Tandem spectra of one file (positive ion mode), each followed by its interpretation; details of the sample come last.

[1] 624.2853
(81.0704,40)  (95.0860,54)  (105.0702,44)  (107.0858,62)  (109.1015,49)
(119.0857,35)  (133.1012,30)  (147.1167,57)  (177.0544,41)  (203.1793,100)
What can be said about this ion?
C27H46NO15+; most likely C27H42O15 as [M+NH4]+. No structure assigned. Retention time: 243 s.
Assigned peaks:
  81.0704 C6H9+
  95.0860 C7H11+
  105.0702 C8H9+
  107.0858 C8H11+
  109.1015 C8H13+
  119.0857 C9H11+
  133.1012 C10H13+
  147.1167 C11H15+
  177.0544 C10H9O3+
  203.1793 C15H23+

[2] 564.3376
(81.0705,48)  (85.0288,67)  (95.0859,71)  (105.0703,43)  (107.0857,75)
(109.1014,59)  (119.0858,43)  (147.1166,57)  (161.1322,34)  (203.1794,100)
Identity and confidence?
C27H50NO11+; most likely C27H46O11 as [M+NH4]+. No structure assigned. Retention time: 241 s.
Assigned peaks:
  81.0705 C6H9+
  85.0288 C4H5O2+
  95.0859 C7H11+
  105.0703 C8H9+
  107.0857 C8H11+
  109.1014 C8H13+
  119.0858 C9H11+
  147.1166 C11H15+
  161.1322 C12H17+
  203.1794 C15H23+

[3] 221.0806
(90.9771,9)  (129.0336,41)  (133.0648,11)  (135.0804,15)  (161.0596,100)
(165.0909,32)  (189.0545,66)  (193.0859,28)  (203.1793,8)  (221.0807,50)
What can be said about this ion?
The ion is C12H13O4+. Retention time: 243 s.
Assigned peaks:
  129.0336 C9H5O+ loss of C3H8O3
  133.0648 C9H9O+ loss of C3H4O3
  135.0804 C9H11O+ loss of C3H2O3
  161.0596 C10H9O2+ loss of C2H4O2
  165.0909 C10H13O2+ loss of C2O2
  189.0545 C11H9O3+ loss of CH4O
  193.0859 C11H13O3+ loss of CO
  221.0807 C12H13O4+ (precursor)

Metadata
Organism: Stachytarpheta cayennensis
Instrument: Q Exactive
This injection: latitude and longitude as deposited: 21.63 N, 158.05 W; extract: methanol-water (4:1); material: plant; method: C18 reverse phase, positive mode, Q Exactive
Data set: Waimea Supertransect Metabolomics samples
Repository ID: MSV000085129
